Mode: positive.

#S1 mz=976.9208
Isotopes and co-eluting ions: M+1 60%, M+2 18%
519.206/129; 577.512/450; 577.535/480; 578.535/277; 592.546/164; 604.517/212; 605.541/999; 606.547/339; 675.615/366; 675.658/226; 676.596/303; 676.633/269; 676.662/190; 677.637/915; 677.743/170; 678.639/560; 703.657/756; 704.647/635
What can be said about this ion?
Ion formula C62H122NO6+; adduct and structure open. Class: Glycerolipids. Elutes at 11.5 min. Energy setting: 20.
Annotated peaks: 605.541 C38H71NO4+• | 606.547 C38H72NO4+ | 675.615 C43H81NO4+• | 676.596 C43H80O5+• | 676.662 C44H86NO3+ | 678.639 C43H84NO4+ | 703.657 C46H87O4+

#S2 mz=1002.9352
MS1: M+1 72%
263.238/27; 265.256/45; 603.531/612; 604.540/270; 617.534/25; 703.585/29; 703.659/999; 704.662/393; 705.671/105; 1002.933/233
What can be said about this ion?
Lipid: TG 61:2 (C64H120O6, [M+NH4]+). Elutes at 11.5 min. Energy setting: 20.
Annotated peaks: 603.531 C39H71O4+ | 604.540 C39H72O4+• | 703.659 C46H87O4+ | 1002.933 precursor

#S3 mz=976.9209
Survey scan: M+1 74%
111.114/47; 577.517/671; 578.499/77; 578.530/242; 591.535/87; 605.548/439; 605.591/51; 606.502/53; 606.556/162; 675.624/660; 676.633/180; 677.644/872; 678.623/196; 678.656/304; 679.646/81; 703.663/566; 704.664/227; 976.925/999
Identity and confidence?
Level 3: TG 59:1 | C62H118O6 | [M+NH4]+. Elutes at 11.5 min. Energy setting: 20.
Annotated peaks: 577.517 C37H69O4+ | 591.535 C38H71O4+ | 605.548 C39H73O4+ | 677.644 C44H85O4+ | 703.663 C46H87O4+ | 976.925 precursor

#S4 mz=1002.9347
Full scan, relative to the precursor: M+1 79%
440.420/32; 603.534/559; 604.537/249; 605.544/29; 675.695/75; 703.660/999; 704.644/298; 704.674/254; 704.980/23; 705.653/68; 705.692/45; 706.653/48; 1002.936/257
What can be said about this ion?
[M+NH4]+ of TG 61:2, C64H120O6 (rule-based lipid annotation). Elutes at 11.6 min. Energy setting: 20.
Annotated peaks: 603.534 C39H71O4+ | 703.660 C46H87O4+ | 1002.936 precursor

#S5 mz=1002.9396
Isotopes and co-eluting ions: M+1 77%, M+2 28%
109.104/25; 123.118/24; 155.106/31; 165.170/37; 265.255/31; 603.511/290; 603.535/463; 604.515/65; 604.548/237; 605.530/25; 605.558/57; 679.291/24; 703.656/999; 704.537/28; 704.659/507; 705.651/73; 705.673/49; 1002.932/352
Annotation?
Ion formula C64H124NO6+; adduct and structure open. Class: Glycerolipids. Elutes at 11.6 min. Energy setting: 20.
Annotated peaks: 603.535 C39H71O4+ | 604.548 C35H74NO6+ | 703.656 C46H87O4+ | 704.659 C45H86NO4+ | 705.673 C46H89O4+ | 1002.932 precursor

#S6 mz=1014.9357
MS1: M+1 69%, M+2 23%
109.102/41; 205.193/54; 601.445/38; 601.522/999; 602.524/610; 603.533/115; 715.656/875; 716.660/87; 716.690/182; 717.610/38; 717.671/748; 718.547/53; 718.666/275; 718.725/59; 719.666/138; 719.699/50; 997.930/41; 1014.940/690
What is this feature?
[M+NH4]+ of TG 62:3, C65H120O6 (rule-based lipid annotation). Elutes at 11.5 min. Energy setting: 20.
Annotated peaks: 109.102 C8H13+ | 601.522 C39H69O4+ | 602.524 C39H70O4+• | 603.533 C39H71O4+ | 715.656 C47H87O4+ | 716.690 C47H90NO3+ | 1014.940 precursor

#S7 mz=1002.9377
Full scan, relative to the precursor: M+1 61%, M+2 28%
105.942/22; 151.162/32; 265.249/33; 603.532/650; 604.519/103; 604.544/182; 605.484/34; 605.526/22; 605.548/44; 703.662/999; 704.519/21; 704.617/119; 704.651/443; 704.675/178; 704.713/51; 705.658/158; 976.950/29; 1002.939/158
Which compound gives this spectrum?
[M+NH4]+ of TG 61:2, C64H120O6 (rule-based lipid annotation). Elutes at 11.5 min. Energy setting: 20.
Annotated peaks: 603.532 C39H71O4+ | 604.544 C39H72O4+• | 703.662 C46H87O4+ | 704.617 C44H82NO5+ | 1002.939 precursor

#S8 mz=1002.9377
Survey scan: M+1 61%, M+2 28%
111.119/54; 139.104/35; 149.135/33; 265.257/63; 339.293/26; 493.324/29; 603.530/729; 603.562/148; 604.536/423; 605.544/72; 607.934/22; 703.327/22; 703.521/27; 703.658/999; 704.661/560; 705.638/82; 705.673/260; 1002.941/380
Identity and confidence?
[M+NH4]+ of TG 61:2, C64H120O6 (rule-based lipid annotation). Elutes at 11.5 min. Energy setting: 20.
Annotated peaks: 703.658 C46H87O4+ | 705.638 C45H85O5+ | 705.673 C46H89O4+ | 1002.941 precursor

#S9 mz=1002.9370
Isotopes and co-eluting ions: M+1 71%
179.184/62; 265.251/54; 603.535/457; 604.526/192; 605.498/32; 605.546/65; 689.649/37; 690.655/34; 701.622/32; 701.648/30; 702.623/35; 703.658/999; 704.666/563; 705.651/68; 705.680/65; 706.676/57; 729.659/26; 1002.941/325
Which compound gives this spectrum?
Lipid: TG 61:2 (C64H120O6, [M+NH4]+). Elutes at 11.6 min. Energy setting: 20.
Annotated peaks: 265.251 C18H33O+ | 603.535 C39H71O4+ | 703.658 C46H87O4+ | 1002.941 precursor

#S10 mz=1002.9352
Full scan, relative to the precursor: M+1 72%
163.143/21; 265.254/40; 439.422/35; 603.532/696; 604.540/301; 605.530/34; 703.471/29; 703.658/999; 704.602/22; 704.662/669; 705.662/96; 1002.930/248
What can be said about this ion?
[M+NH4]+ of TG 61:2, C64H120O6 (rule-based lipid annotation). Elutes at 11.5 min. Energy setting: 20.
Annotated peaks: 603.532 C39H71O4+ | 604.540 C39H72O4+• | 703.658 C46H87O4+

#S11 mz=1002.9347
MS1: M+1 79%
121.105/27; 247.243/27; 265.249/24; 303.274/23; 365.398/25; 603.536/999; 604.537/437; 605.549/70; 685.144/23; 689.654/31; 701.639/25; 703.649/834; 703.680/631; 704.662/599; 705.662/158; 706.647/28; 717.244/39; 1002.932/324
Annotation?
Ion formula C64H124NO6+; adduct and structure open. Class: Glycerolipids. Elutes at 11.6 min. Energy setting: 20.
Annotated peaks: 603.536 C39H71O4+ | 605.549 C39H73O4+ | 703.649 C45H85NO4+• | 1002.932 precursor

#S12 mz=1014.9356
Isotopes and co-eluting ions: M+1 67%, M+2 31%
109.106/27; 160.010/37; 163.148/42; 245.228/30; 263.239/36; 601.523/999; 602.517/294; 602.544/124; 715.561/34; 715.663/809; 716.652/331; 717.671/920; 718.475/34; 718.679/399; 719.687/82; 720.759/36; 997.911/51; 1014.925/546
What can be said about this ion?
Ion formula C65H124NO6+; adduct and structure open. Class: Glycerolipids. Elutes at 11.4 min. Energy setting: 20.
Annotated peaks: 163.148 C12H19+ | 601.523 C39H69O4+ | 602.517 C38H68NO4+ | 715.663 C47H87O4+ | 716.652 C46H86NO4+ | 997.911 C65H121O6+ (loss of NH3)

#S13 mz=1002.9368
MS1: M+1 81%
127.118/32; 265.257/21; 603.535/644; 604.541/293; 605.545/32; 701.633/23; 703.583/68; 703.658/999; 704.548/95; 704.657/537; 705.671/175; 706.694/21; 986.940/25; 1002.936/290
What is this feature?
Ion formula C64H124NO6+; adduct and structure open. Class: Glycerolipids. Elutes at 11.6 min. Energy setting: 20.
Annotated peaks: 603.535 C39H71O4+ | 703.658 C46H87O4+ | 704.657 C45H86NO4+ | 1002.936 precursor

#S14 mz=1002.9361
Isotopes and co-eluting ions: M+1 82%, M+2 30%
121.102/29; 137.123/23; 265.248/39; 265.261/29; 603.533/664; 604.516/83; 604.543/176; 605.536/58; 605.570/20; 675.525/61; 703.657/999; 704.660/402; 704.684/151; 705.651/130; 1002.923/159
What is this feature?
Lipid: TG 61:2 (C64H120O6, [M+NH4]+). Sum composition; the individual chains are not resolved. Elutes at 11.5 min. Energy setting: 20.
Annotated peaks: 603.533 C39H71O4+ | 604.543 C39H72O4+• | 703.657 C46H87O4+

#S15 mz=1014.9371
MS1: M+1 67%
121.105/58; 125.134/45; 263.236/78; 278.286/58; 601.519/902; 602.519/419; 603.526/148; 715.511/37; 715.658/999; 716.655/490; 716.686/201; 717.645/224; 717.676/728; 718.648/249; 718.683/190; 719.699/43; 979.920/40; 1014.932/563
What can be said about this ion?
Level 4: C65H124NO6+. Elutes at 11.5 min. Energy setting: 20.
Annotated peaks: 263.236 C18H31O+ | 278.286 C19H36N+ | 601.519 C39H69O4+ | 715.658 C47H87O4+ | 716.655 C46H86NO4+ | 717.676 C47H89O4+ | 718.648 C46H86O5+• | 1014.932 precursor

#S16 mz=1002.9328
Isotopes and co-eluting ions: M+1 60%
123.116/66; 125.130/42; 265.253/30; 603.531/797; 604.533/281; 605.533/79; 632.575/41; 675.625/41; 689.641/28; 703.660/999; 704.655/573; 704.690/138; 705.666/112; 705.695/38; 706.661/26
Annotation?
Ion formula C64H124NO6+; adduct and structure open. Class: Glycerolipids. Elutes at 11.5 min. Energy setting: 20.
Annotated peaks: 123.116 C9H15+ | 603.531 C39H71O4+ | 675.625 C44H83O4+ | 703.660 C46H87O4+ | 704.655 C45H86NO4+ | 704.690 C46H90NO3+

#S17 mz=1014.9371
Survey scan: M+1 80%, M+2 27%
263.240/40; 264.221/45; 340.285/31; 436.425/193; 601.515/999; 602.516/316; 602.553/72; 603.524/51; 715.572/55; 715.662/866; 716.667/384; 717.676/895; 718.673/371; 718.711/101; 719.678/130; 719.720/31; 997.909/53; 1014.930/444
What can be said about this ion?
Ion formula C65H124NO6+; adduct and structure open. Class: Glycerolipids. Elutes at 11.4 min. Energy setting: 20.
Annotated peaks: 601.515 C39H69O4+ | 602.553 C39H72NO3+ | 715.662 C47H87O4+ | 717.676 C47H89O4+ | 718.673 C46H88NO4+ | 718.711 C47H92NO3+

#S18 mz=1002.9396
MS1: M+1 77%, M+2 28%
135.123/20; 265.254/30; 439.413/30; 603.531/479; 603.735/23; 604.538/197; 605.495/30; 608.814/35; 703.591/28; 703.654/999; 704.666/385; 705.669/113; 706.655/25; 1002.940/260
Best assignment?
Level 3: TG 61:2 | C64H120O6 | [M+NH4]+. Sum composition; the individual chains are not resolved. Elutes at 11.6 min. Energy setting: 20.
Annotated peaks: 603.531 C39H71O4+ | 1002.940 precursor

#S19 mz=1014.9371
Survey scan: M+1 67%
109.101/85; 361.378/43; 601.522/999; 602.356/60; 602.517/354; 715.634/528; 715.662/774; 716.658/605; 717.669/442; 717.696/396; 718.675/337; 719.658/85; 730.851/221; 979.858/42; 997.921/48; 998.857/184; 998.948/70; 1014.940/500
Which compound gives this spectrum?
Ion formula C65H124NO6+; adduct and structure open. Class: Glycerolipids. Elutes at 11.5 min. Energy setting: 20.
Annotated peaks: 109.101 C8H13+ | 601.522 C39H69O4+ | 602.517 C38H68NO4+ | 715.662 C47H87O4+ | 716.658 C46H86NO4+ | 718.675 C46H88NO4+ | 719.658 C46H87O5+ | 997.921 C65H121O6+ (loss of NH3) | 1014.940 precursor

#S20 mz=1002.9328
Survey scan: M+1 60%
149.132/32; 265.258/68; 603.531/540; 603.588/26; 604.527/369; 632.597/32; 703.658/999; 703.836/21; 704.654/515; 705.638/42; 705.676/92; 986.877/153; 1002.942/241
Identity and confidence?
Ion formula C64H124NO6+; adduct and structure open. Class: Glycerolipids. Elutes at 11.5 min. Energy setting: 20.
Annotated peaks: 603.531 C39H71O4+ | 604.527 C38H70NO4+ | 703.658 C46H87O4+ | 704.654 C45H86NO4+ | 705.638 C45H85O5+ | 705.676 C46H89O4+ | 1002.942 precursor

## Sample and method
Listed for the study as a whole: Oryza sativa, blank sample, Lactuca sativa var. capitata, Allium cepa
Acquired on: Waters Xevo G2 Q-Tof
Sample metadata: tissue: seed; organism: Glycine max; cultivar: Kurofune edamame
Title: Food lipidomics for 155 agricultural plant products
